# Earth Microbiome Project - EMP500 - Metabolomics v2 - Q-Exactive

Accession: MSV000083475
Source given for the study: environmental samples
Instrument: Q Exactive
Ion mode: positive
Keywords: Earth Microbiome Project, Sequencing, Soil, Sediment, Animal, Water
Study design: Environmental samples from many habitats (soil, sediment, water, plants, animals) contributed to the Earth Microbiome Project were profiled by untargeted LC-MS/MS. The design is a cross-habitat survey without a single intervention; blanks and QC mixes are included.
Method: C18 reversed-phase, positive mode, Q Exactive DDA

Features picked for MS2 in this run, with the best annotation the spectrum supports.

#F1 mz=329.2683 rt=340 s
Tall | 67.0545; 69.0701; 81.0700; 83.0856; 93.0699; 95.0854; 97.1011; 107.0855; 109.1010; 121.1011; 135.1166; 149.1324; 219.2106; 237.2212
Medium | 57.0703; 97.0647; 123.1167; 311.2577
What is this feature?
Ion C19H37O4+, likely [M+H]+ of C19H36O4; structure open. Class: Glycerolipids.

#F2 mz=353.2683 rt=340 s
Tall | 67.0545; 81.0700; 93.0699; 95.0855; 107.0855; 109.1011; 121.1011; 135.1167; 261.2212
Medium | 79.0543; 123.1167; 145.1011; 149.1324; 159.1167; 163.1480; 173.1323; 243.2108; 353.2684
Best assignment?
Composition C21H37O4+; not identified further. Class: Fatty Acyls.

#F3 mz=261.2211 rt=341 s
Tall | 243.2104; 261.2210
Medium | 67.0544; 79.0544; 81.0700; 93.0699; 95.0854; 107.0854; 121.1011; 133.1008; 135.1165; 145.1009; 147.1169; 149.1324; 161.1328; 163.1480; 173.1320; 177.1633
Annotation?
Composition C18H29O+; not identified further.

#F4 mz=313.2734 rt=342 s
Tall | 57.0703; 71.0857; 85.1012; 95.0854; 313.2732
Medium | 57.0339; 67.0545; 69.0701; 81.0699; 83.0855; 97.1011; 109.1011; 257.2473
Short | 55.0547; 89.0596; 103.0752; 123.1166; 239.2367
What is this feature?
Composition C19H37O3+; not identified further. Class: Glycerolipids.

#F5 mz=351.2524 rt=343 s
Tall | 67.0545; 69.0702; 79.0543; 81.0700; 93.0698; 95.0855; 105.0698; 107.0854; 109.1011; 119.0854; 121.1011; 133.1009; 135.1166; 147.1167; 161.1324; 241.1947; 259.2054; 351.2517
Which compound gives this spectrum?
Composition C21H35O4+; not identified further.

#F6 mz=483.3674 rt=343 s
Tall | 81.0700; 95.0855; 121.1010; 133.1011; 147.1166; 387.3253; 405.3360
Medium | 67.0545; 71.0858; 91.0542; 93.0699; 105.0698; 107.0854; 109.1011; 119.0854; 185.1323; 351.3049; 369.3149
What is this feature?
Ion C28H51O6+, likely [M+H]+ of C28H50O6; structure open.

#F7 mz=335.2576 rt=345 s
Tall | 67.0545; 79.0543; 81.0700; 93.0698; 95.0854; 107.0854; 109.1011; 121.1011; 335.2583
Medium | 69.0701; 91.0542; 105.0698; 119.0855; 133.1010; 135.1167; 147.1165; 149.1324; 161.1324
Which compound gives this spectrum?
Composition C21H35O3+; not identified further.

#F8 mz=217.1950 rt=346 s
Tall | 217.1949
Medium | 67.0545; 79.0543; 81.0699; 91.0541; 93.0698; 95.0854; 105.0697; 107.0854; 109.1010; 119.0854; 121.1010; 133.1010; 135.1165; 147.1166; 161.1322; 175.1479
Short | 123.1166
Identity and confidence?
Composition C16H25+; not identified further.

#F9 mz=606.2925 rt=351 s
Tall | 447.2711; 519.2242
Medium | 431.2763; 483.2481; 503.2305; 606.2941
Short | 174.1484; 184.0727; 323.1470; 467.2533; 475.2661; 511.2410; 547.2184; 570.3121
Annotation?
Not annotated.

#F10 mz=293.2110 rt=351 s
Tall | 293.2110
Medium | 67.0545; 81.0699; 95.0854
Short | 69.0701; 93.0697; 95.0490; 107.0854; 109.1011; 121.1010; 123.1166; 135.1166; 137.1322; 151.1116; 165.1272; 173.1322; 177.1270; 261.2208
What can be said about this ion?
Composition C18H29O3+; not identified further. Class: Fatty Acyls.

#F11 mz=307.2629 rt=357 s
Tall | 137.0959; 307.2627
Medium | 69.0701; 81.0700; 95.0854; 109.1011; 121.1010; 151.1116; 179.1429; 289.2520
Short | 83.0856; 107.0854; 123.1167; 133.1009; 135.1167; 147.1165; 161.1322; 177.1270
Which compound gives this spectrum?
Composition C20H35O2+; not identified further.

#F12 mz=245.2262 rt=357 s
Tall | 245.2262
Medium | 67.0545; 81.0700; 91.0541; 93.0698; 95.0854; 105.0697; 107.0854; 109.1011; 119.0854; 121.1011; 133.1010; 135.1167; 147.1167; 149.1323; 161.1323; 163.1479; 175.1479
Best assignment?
Composition C18H29+; not identified further.

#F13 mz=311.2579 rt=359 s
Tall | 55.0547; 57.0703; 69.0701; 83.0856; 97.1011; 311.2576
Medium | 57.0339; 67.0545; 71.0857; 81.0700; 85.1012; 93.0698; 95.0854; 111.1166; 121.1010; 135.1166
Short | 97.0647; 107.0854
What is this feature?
Composition C19H35O3+; not identified further. Class: Glycerolipids.

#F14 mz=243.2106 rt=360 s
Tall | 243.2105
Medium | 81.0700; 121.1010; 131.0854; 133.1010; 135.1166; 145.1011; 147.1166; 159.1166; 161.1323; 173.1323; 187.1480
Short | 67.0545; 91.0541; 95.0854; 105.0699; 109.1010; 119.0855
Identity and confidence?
Composition C18H27+; not identified further.

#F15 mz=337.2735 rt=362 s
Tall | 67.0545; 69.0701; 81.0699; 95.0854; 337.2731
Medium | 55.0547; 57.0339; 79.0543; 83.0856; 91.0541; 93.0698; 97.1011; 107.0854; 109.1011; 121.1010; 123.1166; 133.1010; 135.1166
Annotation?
Composition C21H37O3+; not identified further.

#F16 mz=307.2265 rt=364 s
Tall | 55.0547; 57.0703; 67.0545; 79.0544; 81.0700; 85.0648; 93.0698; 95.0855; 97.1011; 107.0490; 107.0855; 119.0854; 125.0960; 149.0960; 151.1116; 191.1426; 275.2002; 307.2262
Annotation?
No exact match. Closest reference: FA 18:3;O2 ([M+H-H2O]+ 293.2111), shifted by +14.0157 (+CH2). (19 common, 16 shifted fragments) Ion formula C19H31O3+. Probably one more CH2 (methylated form or homolog); the site is not known. The formula is firmer than the structure.

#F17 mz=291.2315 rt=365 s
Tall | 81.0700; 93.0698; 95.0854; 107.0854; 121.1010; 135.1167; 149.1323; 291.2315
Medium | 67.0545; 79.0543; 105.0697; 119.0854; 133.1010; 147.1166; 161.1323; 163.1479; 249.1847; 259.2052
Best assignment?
Composition C19H31O2+; not identified further. Class: Fatty Acyls.

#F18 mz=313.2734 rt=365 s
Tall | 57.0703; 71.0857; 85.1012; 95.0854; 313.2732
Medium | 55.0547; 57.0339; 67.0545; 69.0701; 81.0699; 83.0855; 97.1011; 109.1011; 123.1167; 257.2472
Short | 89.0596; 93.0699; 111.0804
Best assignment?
Composition C19H37O3+; not identified further. Class: Glycerolipids.

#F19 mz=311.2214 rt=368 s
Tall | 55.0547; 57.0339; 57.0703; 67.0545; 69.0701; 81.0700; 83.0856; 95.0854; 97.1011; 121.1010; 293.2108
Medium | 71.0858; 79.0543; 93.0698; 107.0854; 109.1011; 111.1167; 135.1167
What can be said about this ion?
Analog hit: FA 18:2;O | [M+H]+ | delta +13.9793 | +O -H2. (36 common, 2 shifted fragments) That gives C18H30O4 ([M+H]+). Likely change: CH2 oxidized to a carbonyl. The scaffold is a hypothesis.

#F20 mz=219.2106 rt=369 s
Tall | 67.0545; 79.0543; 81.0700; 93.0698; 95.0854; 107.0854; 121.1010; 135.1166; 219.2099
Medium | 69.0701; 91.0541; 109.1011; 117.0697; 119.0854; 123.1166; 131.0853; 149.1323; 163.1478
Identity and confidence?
Composition C16H27+; not identified further. Possibly formed in the source.

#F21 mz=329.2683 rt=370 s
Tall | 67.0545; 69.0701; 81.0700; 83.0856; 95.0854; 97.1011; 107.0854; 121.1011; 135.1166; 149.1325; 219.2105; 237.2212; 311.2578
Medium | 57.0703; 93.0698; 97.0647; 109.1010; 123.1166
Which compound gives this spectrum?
Ion C19H37O4+, likely [M+H]+ of C19H36O4; structure open.

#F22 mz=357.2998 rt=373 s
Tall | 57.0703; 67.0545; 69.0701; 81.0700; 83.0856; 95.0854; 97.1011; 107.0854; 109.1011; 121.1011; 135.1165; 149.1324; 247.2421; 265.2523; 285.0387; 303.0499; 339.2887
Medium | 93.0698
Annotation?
[M+H]+ of MG 18:1, C21H40O4.

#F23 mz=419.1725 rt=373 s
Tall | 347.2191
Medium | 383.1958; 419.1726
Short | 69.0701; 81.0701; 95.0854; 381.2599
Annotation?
No confident match or formula.

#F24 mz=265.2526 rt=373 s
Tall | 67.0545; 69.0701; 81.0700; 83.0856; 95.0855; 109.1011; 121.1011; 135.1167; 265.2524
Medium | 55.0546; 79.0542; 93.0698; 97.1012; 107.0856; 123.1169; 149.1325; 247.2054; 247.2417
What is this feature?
Composition C18H33O+; not identified further. Class: Fatty Acyls. Co-elutes with F22, which gives this ion as a fragment: possibly formed in the source.

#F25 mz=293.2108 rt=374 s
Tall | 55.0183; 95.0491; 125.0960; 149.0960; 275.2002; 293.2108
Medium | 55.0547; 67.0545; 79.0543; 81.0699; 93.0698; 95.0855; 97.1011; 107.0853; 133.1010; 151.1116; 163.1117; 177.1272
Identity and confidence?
Composition C18H29O3+; not identified further. Class: Fatty Acyls.

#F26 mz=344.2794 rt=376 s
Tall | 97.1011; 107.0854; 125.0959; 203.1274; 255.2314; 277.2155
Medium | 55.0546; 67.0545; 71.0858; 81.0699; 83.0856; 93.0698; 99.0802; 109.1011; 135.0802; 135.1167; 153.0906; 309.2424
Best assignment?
Composition C19H38NO4+; not identified further. Class: Fatty Acyls.

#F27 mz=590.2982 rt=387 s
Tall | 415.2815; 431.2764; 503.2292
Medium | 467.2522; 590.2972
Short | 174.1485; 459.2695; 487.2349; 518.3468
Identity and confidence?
No annotation.

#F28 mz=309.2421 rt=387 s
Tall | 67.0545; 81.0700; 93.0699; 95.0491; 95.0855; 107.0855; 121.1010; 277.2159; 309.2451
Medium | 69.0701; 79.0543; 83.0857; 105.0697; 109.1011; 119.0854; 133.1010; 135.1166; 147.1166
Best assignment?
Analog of FA 18:3;O; mass difference +14.0157, +CH2. 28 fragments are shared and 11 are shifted. Likely C19H32O3, observed as [M+H]+. Suggests one more CH2 (methylated form or homolog). The scaffold is a hypothesis.

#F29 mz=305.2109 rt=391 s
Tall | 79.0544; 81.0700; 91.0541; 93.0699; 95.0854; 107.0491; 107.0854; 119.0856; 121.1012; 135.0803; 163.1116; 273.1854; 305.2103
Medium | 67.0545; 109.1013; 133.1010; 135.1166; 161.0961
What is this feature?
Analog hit: FA 18:3;O2 | [M+H-H2O]+ | delta +12.0000 | +C. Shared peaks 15, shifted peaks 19. Ion formula C19H29O3+. The formula is firmer than the structure.
